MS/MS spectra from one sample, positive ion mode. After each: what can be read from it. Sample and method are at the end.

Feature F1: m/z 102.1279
strong (>30%): 102.128 [C6H16N+ precursor]
medium (5-30%): 56.965 74.097 [C4H12N+ (C2H4 lost)] 86.097 [C5H12N+ (CH4 lost)]
weak (<5%): 57.070 [C4H9+ (C2H7N lost)] 58.066 [C3H8N+ (C3H8 lost)] 79.018 84.960 87.044 97.008
Assignment: Likely formula C6H15N ([M+H]+, ion C6H16N+). Eluted at 63 s.
Possible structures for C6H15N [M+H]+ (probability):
0.41 Triethylamine, CCN(CC)CC
0.06 N,N-dimethylbutylamine, CCCCN(C)C
0.04 hexylamine, CCCCCCN
0.49 not listed

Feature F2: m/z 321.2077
strong (>30%): 144.081 [C10H10N+]
medium (5-30%): 145.084 161.107 [C10H13N2+]
Assignment: Ion formula C20H25N4+; adduct and structure open. Likely class: Indoles and derivatives. Eluted at 81 s.
Possible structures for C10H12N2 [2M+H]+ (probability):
0.30 Tryptamine, NCCc1c[nH]c2ccccc12
0.70 not listed

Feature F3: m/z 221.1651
strong (>30%): 86.097 [C5H12N+] 90.977 204.139 [C13H18NO+ (NH3 lost)] 221.165 [C13H21N2O+ precursor]
medium (5-30%): 91.054 [C7H7+] 103.123 [C5H15N2+] 119.050 [C8H7O+] 120.081 [C8H10N+] 178.124 [C11H16NO+ (C2H5N lost)]
weak (<5%): 69.070 [C5H9+]
Assignment: Likely formula C13H20N2O ([M+H]+, ion C13H21N2O+). Eluted at 109 s.
Possible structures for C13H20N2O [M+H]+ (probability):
0.22 N-(5-aminopentyl)-2-phenylacetamide, NCCCCCNC(=O)Cc1ccccc1 (in silico)
0.78 not listed

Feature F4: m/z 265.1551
strong (>30%): 177.055 [C10H9O3+ (C4H12N2 lost)]
medium (5-30%): 72.081 [C4H10N+] 84.045 100.076 120.081 130.050 145.029 [C9H5O2+] 178.059 248.128 [C14H18NO3+ (NH3 lost)] 265.155 [C14H21N2O3+ precursor]
Assignment: Formula C14H20N2O3, ion [M+H]+. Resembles Feruloylputrescine (COc1cc(C=CC(=O)NCCCCN)ccc1O) but not peak for peak; possibly an isomer. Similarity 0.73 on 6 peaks. Eluted at 117 s.

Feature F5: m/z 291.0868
strong (>30%): 123.044 [C7H7O2+] 139.039 [C7H7O3+]
medium (5-30%): 91.890 140.043 147.044 [C9H7O2+] 151.039 [C8H7O3+] 161.060 [C10H9O2+] 165.055 [C9H9O3+] 207.066 [C11H11O4+ (C4H4O2 lost)]
weak (<5%): 179.071 [C10H11O3+]
Assignment: [M+H]+, C15H14O6, Oc1cc(O)c2c(c1)OC(c1ccc(O)c(O)c1)C(O)C2, epicatechin [level 2] The spectrum does not separate it from 3`,4,4`,5,7-Pentahydroxyflavan (Oc1cc(O)c2c(c1)OC(c1ccc(O)c(O)c1)CC2O). Eluted at 120 s.

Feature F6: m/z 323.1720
strong (>30%): 193.050 [C10H9O4+] 323.172 [C15H23N4O4+ precursor]
medium (5-30%): 72.081 114.103 [C5H12N3+] 115.087 [C5H11N2O+] 131.129 [C5H15N4+] 161.023 [C9H5O3+] 194.054 264.123 [C14H18NO4+ (CH5N3 lost)] 306.145 [C15H20N3O4+ (NH3 lost)]
Assignment: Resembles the [M+H]+ spectrum of Feruloyl agmatine (COc1cc(C=CC(=O)NCCCCN=C(N)N)ccc1O, m/z 307.1765); the precursor differs by +O. So [M+H]+ of C15H22N4O4. The formula is firmer than the structure. Eluted at 129 s.

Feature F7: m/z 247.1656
strong (>30%): 74.060 [C3H8NO+] 86.097 [C5H12N+] 146.118 [C7H16NO2+] 224.928
medium (5-30%): 56.050 [C3H6N+] 84.045 [C4H6NO+] 91.890 124.088 187.145 [C9H19N2O2+ (C2H4O2 lost)] 247.167 [C11H23N2O4+ precursor]
Assignment: Likely formula C11H22N2O4 ([M+H]+, ion C11H23N2O4+). Eluted at 131 s.
Possible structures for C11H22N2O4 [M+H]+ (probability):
0.10 COC(=O)C(CC(C)C)NC(=O)C(N)C(C)O (in silico)
0.03 CCC(C)C(NC(=O)C(N)C(C)O)C(=O)OC (in silico)
0.87 not listed

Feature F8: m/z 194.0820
strong (>30%): 89.060 [C4H9O2+] 145.029 [C9H5O2+ (CH7NO lost)] 177.055 [C10H9O3+ (NH3 lost)]
medium (5-30%): 133.086 135.044 [C8H7O2+ (C2H5NO lost)] 142.979 149.060 [C9H9O2+ (CH3NO lost)] 149.962 172.978 194.082 [C10H12NO3+ precursor]
Assignment: Ion formula C10H12NO3+; adduct and structure open. Eluted at 132 s.

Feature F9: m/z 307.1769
strong (>30%): 177.055 [C10H9O3+] 307.177 [C15H23N4O3+ precursor]
medium (5-30%): 114.103 [C5H12N3+] 115.087 145.029 [C9H5O2+] 178.058 247.144 248.129 290.150
Assignment: [M+H]+ of C15H22N4O3. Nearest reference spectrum Feruloyl agmatine, COc1cc(C=CC(=O)NCCCCN=C(N)N)ccc1O; the fit is partial, so an isomer is as likely. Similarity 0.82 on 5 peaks. Eluted at 142 s.

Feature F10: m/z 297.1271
strong (>30%): 56.050 [C3H6N+] 104.053 [C4H10NS+ from *C(N)CCSC]
medium (5-30%): 61.011 [C2H5S+] 87.044 105.056 120.081 [C8H10N+ phenylalanine immonium] 166.087 [C9H12NO2+ from *NC(Cc1ccccc1)C(=O)O] 249.124 [C13H17N2O3+ (CH4S lost)]
weak (<5%): 297.127 [C14H21N2O3S+ precursor]
Assignment: Neutral formula C14H20N2O3S ([M+H]+); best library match H-Met-Phe-OH, SMILES O=C(NC(Cc1ccccc1)C(=O)O)C(N)CCSC. Eluted at 144 s.

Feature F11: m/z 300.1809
strong (>30%): 159.092 247.133 [C15H19O3+ (2 H2O + NH3 lost)] 265.144 [C15H21O4+ (H2O + NH3 lost)] 285.123
medium (5-30%): 114.055 132.081 135.081 [C9H11O+] 170.061 175.076 203.107 [C13H15O2+ (C2H11NO3 lost)]
Assignment: Ion formula C15H26NO5+; adduct and structure open. Eluted at 145 s.

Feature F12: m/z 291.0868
strong (>30%): 139.039 [C7H7O3+]
medium (5-30%): 119.049 121.029 123.044 [C7H7O2+] 140.043 151.039 [C8H7O3+] 273.076 [C15H13O5+ (H2O lost)]
Assignment: Level 3: C15H14O6 | [M+H]+ | epicatechin or isomer | Oc1cc(O)c2c(c1)OC(c1ccc(O)c(O)c1)C(O)C2 Could also be 3`,4,4`,5,7-Pentahydroxyflavan (Oc1cc(O)c2c(c1)OC(c1ccc(O)c(O)c1)CC2O). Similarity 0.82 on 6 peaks. Eluted at 147 s.

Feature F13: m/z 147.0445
strong (>30%): 119.049 [C8H7O+ (CO lost)] 123.965 147.044 [C9H7O2+ precursor]
medium (5-30%): 88.953 91.054 [C7H7+ (C2O2 lost)] 97.008 100.076 101.116 105.954 130.008
Assignment: Ion formula C9H7O2+; adduct and structure open. Eluted at 149 s.

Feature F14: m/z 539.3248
strong (>30%): 112.112 [C7H14N+] 129.139 [C7H17N2+] 147.044 [C9H7O2+] 191.071 [C11H11O3+] 248.128 [C14H18NO3+] 319.202 [C18H27N2O3+] 539.325 [C30H43N4O5+ precursor]
medium (5-30%): 155.118 [C8H15N2O+] 204.102 [C12H14NO2+] 247.144 [C14H19N2O2+]
Assignment: Likely formula C30H42N4O5 ([M+H]+, ion C30H43N4O5+). Eluted at 150 s.
Possible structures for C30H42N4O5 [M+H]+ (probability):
0.13 COc1ccc(C=CC(=O)N2CCCCNCCCNC(c3ccc(O)cc3)CC(=O)NCCC2)cc1OC (in silico)
0.87 not listed

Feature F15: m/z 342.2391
strong (>30%): 70.065 [C4H8N+] 86.097 [C5H12N+] 183.150 [C10H19N2O+] 185.165 229.155 [C11H21N2O3+]
medium (5-30%): 72.081 [C4H10N+] 199.181 211.145 [C11H19N2O2+] 230.158 342.240 [C17H32N3O4+ precursor]
Assignment: Tentative: diprotin A (C17H31N3O4, [M+H]+), CCC(C)C(N)C(=O)N1CCCC1C(=O)NC(C(=O)O)C(C)CC, or a close isomer. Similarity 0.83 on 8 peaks. Eluted at 156 s.

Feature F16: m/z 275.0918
strong (>30%): 139.039 [C7H7O3+]
medium (5-30%): 107.049 [C7H7O+ hydroxybenzyl] 140.043 149.060 [C9H9O2+] 191.071 [C11H11O3+ (C4H4O2 lost)]
weak (<5%): 275.092 [C15H15O5+ precursor]
Assignment: [M+H]+ of Afzelechin (C15H14O5); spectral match. Oc1ccc(C2Oc3cc(O)cc(O)c3CC2O)cc1. Eluted at 159 s.

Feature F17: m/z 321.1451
strong (>30%): 164.071 [C9H10NO2+] 182.082 [C9H12NO3+]
medium (5-30%): 122.060 [C7H8NO+] 124.076 [C7H10NO+] 136.076 [C8H10NO+] 165.074 183.085
Assignment: Ion formula C16H21N2O5+; adduct and structure open. Eluted at 160 s.

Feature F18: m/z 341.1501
strong (>30%): 130.066 [C9H8N+] 137.060 [C8H9O2+] 188.071 [C11H10NO2+] 205.098 [C11H13N2O2+]
medium (5-30%): 70.065 86.097 183.150 189.075 264.103 [C17H14NO2+ (C2H7NO2 lost)] 324.123 [C19H18NO4+ (NH3 lost)]
Assignment: Level 3: C19H20N2O4 | [M+H]+ | COc1cc(CNC(Cc2c[nH]c3ccccc23)C(=O)O)ccc1O or isomer. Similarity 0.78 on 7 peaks. Eluted at 161 s.

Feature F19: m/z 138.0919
strong (>30%): 81.070 [C6H9+ (C2H3NO lost)] 95.086 [C7H11+ (HNCO lost)] 110.097 [C7H12N+ (CO lost)] 138.092 [C8H12NO+ precursor]
medium (5-30%): 93.070 [C7H9+ (CH3NO lost)] 95.060 96.045 [C5H6NO+ (C3H6 lost)] 110.060 [C6H8NO+ (C2H4 lost)] 111.969 113.964
Assignment: Ion formula C8H12NO+; adduct and structure open. Eluted at 163 s.

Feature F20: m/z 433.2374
strong (>30%): 85.029 [C4H5O2+] 253.144 [C14H21O4+] 433.237 [C20H37N2O6S+ precursor]
medium (5-30%): 60.081 [C3H10N+] 86.097 [C5H12N+] 123.117 [C9H15+] 130.087 [C6H12NO2+] 144.102 [C7H14NO2+] 151.112 [C10H15O+] 169.123 [C10H17O2+]
Assignment: Likely formula C20H36N2O6S ([M+H]+, ion C20H37N2O6S+). Eluted at 168 s.
Possible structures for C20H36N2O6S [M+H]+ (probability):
0.14 CCCCCC=CC(CC(=O)OC(CC(=O)[O-])C[N+](C)(C)C)SCC(N)C(=O)O (in silico)
0.03 CCCCCC=CC(CC(=O)OC(CCC(=O)[O-])[N+](C)(C)C)SCC(N)C(=O)O (in silico)
0.83 not listed

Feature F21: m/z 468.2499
strong (>30%): 147.044 [C9H7O2+] 177.055 [C10H9O3+] 204.102 [C12H14NO2+] 468.250 [C26H34N3O5+ precursor]
medium (5-30%): 145.029 [C9H5O2+] 205.106 248.129 [C14H18NO3+] 292.202 [C16H26N3O2+] 322.213 [C17H28N3O3+] 451.223 [C26H31N2O5+ (NH3 lost)]
Assignment: Ion formula C26H34N3O5+; adduct and structure open. Likely class: Cinnamic acids and derivatives. Eluted at 173 s.

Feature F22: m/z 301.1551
strong (>30%): 180.102 [C10H14NO2+]
medium (5-30%): 120.081 [C8H10N+] 122.060 [C7H8NO+] 124.076 [C7H10NO+] 138.092 [C8H12NO+] 181.106 243.113 [C14H15N2O2+ (C3H6O lost)] 285.124 [C16H17N2O3+ (CH4 lost)] 301.155 [C17H21N2O3+ precursor]
weak (<5%): 179.095
Assignment: Ion formula C17H21N2O3+; adduct and structure open. Eluted at 178 s.

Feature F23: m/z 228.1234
strong (>30%): 182.118 [C10H16NO2+ (CH2O2 lost)]
medium (5-30%): 100.112 [C6H14N+] 114.055 [C5H8NO2+] 126.055 [C6H8NO2+] 183.121 209.166
weak (<5%): 140.071 [C7H10NO2+ (C4H8O2 lost)]
Assignment: Likely formula C11H17NO4 ([M+H]+, ion C11H18NO4+). Eluted at 183 s.
Possible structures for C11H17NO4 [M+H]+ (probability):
0.14 2-(2,6-dioxopiperidin-1-yl)-4-methylpentanoic acid, CC(C)CC(C(=O)O)N1C(=O)CCCC1=O
0.14 2-(2,6-dioxopiperidin-1-yl)-3-methylpentanoic acid, CCC(C)C(C(=O)O)N1C(=O)CCCC1=O
0.08 2-(2,6-dioxopiperidin-1-yl)hexanoic acid, CCCCC(C(=O)O)N1C(=O)CCCC1=O
0.64 not listed

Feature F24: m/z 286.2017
strong (>30%): 85.029 [C4H5O2+] 286.201 [C15H28NO4+ precursor]
medium (5-30%): 60.081 [C3H10N+] 184.170 [C11H22NO+] 227.128 [C12H19O4+ (C3H9N lost)]
Assignment: CAR 8:1, C15H27NO4, [M+H]+; acylcarnitine by its class-specific fragments. Double-bond position and branching are not determined. Eluted at 185 s.

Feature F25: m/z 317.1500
strong (>30%): 148.076 [C9H10NO+] 166.086 [C9H12NO2+] 194.082 [C10H12NO3+]
medium (5-30%): 136.076 [C8H10NO+] 174.092 [C11H12NO+] 194.118 [C11H16NO2+] 195.085 229.134 [C14H17N2O+ (C3H4O3 lost)] 271.144 [C16H19N2O2+ (CH2O2 lost)] 299.139 [C17H19N2O3+ (H2O lost)]
Assignment: Likely formula C17H20N2O4 ([M+H]+, ion C17H21N2O4+). Eluted at 195 s.
Possible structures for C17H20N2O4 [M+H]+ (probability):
0.13 Cc1c(C=O)[nH]c(Cc2[nH]c(C=O)c(C)c2CCC(=O)O)c1C (in silico)
0.03 Cc1c(C=O)[nH]c(Cc2[nH]c(C=O)c(CCC(=O)O)c2C)c1C (in silico)
0.84 not listed

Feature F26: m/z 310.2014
strong (>30%): 85.029 [C4H5O2+] 310.202 [C17H28NO4+ precursor]
medium (5-30%): 60.081 [C3H10N+] 79.054 [C6H7+] 81.070 [C6H9+] 93.070 [C7H9+] 121.101 [C9H13+] 149.097 [C10H13O+] 157.050 [C7H9O4+] 251.128 [C14H19O4+ (C3H9N lost)]
Assignment: acylcarnitine; CAR 10:3; C17H27NO4; [M+H]+. Eluted at 199 s.

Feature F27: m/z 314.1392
strong (>30%): 121.065 [C8H9O+] 177.055 [C10H9O3+]
medium (5-30%): 108.045 [C6H6NO+] 145.029 [C9H5O2+] 156.077 157.080 158.007 178.058 314.139 [C18H20NO4+ precursor]
weak (<5%): 159.011
Assignment: Ion formula C18H20NO4+; adduct and structure open. Eluted at 201 s.

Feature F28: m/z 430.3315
strong (>30%): 430.332 [C27H44NO3+ precursor]
medium (5-30%): 128.071 [C6H10NO2+]
weak (<5%): 81.034 [C5H5O+] 100.076 [C5H10NO+] 140.107 [C8H14NO+] 151.112 [C10H15O+] 161.133 [C12H17+] 255.211 [C19H27+] 273.221 [C19H29O+] 293.212 [C18H29O3+]
Assignment: Likely formula C27H43NO3 ([M+H]+, ion C27H44NO3+). Eluted at 204 s.

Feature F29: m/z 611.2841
strong (>30%): 365.147 [C19H22N2NaO4+]
medium (5-30%): 202.084 [C10H13NNaO2+] 311.137 [C16H20N2NaO3+] 313.153 [C16H22N2NaO3+] 321.158 [C18H22N2NaO2+] 325.152 [C17H22N2NaO3+] 366.151 490.231 [C26H33N3NaO5+] 611.284 [C33H40N4NaO6+ precursor]
weak (<5%): 322.162
Assignment: Likely formula C33H40N4O6 ([M+Na]+, ion C33H40N4NaO6+). Likely class: Tetrapyrroles and derivatives. Eluted at 204 s.
Possible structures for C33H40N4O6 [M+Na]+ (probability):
0.46 C=CC1=C(C)C(Cc2[nH]c(Cc3[nH]c(CC4NC(=O)C(C)=C4C=C)c(C)c3CCC(=O)O)c(CCC(=O)O)c2C)NC1=O
0.04 C=CC1=C(C)C(Cc2[nH]c(Cc3[nH]c(CC4NC(=O)C(C=C)=C4C)c(C)c3CCC(=O)O)c(CCC(=O)O)c2C)NC1=O (in silico)
0.50 not listed

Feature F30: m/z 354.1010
strong (>30%): 189.055 [C11H9O3+] 274.144 [C16H20NO3+ (SO3 lost)] 354.101 [C16H20NO6S+ precursor]
medium (5-30%): 86.097 [C5H12N+] 112.076 [C6H10NO+] 123.044 [C7H7O2+] 161.060 [C10H9O2+] 190.058 275.147
weak (<5%): 152.107 [C9H14NO+]
Assignment: Likely formula C16H19NO6S ([M+H]+, ion C16H20NO6S+). Eluted at 210 s.
Possible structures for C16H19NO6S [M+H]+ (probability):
0.08 O=C(C=CC=Cc1ccc(O)c(OS(=O)(=O)O)c1)N1CCCCC1 (in silico)
0.07 O=C(C=CC=Cc1ccc(OS(=O)(=O)O)c(O)c1)N1CCCCC1 (in silico)
0.85 not listed

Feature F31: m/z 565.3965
strong (>30%): 565.396 [C30H53N4O6+ precursor]
medium (5-30%): 70.065 [C4H8N+] 158.093 [C6H12N3O2+] 175.119 [C6H15N4O2+]
weak (<5%): 60.056 112.087 [C5H10N3+] 114.103 [C5H12N3+] 116.071 [C5H10NO2+] 209.133 [C16H17+] 213.164 [C16H21+]
Assignment: C30H52N4O6, [M+H]+: Arg-CA or an isomer (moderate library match). CC(CCC(=O)NC(CCCN=C(N)N)C(=O)O)C1CCC2C3C(O)CC4CC(O)CCC4(C)C3CC(O)C12C. Eluted at 211 s.

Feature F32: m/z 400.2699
strong (>30%): 85.029 [C4H5O2+] 400.270 [C21H38NO6+ precursor]
medium (5-30%): 60.081 [C3H10N+] 71.086 [C5H11+] 81.070 [C6H9+] 91.890 95.086 [C7H11+] 111.044 [C6H7O2+] 135.117 [C10H15+] 147.066 [C6H11O4+]
Assignment: [M+H]+ of CAR 14:2;O2, C21H37NO6 (rule-based lipid annotation). Only the carbons, unsaturation and extra oxygens of the chain are known. Eluted at 212 s.

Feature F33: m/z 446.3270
strong (>30%): 156.102 [C8H14NO2+] 255.210 [C19H27+] 273.221 [C19H29O+] 428.317 [C27H42NO3+ (H2O lost)] 430.332
medium (5-30%): 128.071 [C6H10NO2+] 161.133 [C12H17+] 256.213 274.224 429.319
Assignment: Ion formula C27H44NO4+; adduct and structure open. Eluted at 212 s.

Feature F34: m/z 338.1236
strong (>30%): 292.118 [C15H18NO5+ (CH2O2 lost)] 338.124 [C16H20NO7+ precursor]
medium (5-30%): 91.890 122.910 210.113 [C11H16NO3+] 246.112 [C14H16NO3+ (C2H4O4 lost)] 274.108 [C15H16NO4+ (CH2O2 + H2O lost)] 276.824 293.123 320.113 [C16H18NO6+ (H2O lost)]
Assignment: Ion formula C16H20NO7+; adduct and structure open. Eluted at 213 s.

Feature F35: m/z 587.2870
strong (>30%): 333.184 [C21H23N3O+•] 343.166 [C19H23N2O4+] 346.192 [C22H24N3O+] 348.207 [C22H26N3O+] 406.213 [C24H28N3O3+] 421.236 [C25H31N3O3+•] 464.218 [C26H30N3O5+] 465.224
medium (5-30%): 299.139 [C17H19N2O3+] 392.197 [C23H26N3O3+]
Assignment: Likely formula C33H38N4O6 ([M+H]+, ion C33H39N4O6+). Likely class: Tetrapyrroles and derivatives. Eluted at 224 s.
Possible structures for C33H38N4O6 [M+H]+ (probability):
0.22 C=CC1=C(C)C(Cc2[nH]c(C=c3[nH]c(=CC4=NC(=O)C(C)C4=CC)c(C)c3CCC(=O)O)c(CCC(=O)O)c2C)NC1=O
0.78 not listed

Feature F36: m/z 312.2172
strong (>30%): 85.029 [C4H5O2+]
medium (5-30%): 60.081 [C3H10N+] 81.070 [C6H9+] 91.889 123.117 [C9H15+] 151.112 [C10H15O+] 169.123 [C10H17O2+] 253.144 [C14H21O4+ (C3H9N lost)] 312.217 [C17H30NO4+ precursor]
weak (<5%): 255.159 [C14H23O4+ (C3H7N lost)]
Assignment: [M+H]+ of CAR 10:2, C17H29NO4 (rule-based lipid annotation). The chain is known only by its carbons and double bonds. Eluted at 227 s.

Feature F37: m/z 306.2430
strong (>30%): 306.243 [C19H32NO2+ precursor]
medium (5-30%): 80.050 [C5H6N+]
weak (<5%): 69.070 [C5H9+] 97.065 [C6H9O+] 124.896 135.117 [C10H15+] 210.073 213.811 251.094 280.309
Assignment: Ion formula C19H32NO2+; adduct and structure open. Eluted at 228 s.

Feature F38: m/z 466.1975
strong (>30%): 304.118 [C16H18NO5+] 466.197 [C25H28N3O6+ precursor]
medium (5-30%): 163.087 [C9H11N2O+] 225.102 [C14H13N2O+] 285.124 [C16H17N2O3+] 297.124 [C17H17N2O3+] 319.129 [C16H19N2O5+] 343.129 [C18H19N2O5+] 391.153 [C22H21N3O4+•] 406.176 [C23H24N3O4+ (C2H4O2 lost)]
Assignment: Likely formula C25H27N3O6 ([M+H]+, ion C25H28N3O6+). Eluted at 230 s.
Possible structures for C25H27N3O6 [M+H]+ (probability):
0.29 Uroerythrin, C=CC1=C(C)C(=O)N=C1C=c1[nH]c(=Cc2[nH]c(O)c(C)c2CCC(=O)O)c(CCC(=O)O)c1C
0.25 C=CC1=C(C)C(=Cc2[nH]c(C=C3NC(=O)C(C)=C3CCC(=O)O)c(CCC(=O)O)c2C)NC1=O
0.46 not listed

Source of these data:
Species: Homo sapiens
Acquired on: Q Exactive
Preparation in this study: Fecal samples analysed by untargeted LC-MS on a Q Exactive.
Clinical group: inflammatory bowel disease
Material: feces
Project: IBD Stool Samples Metabolomics
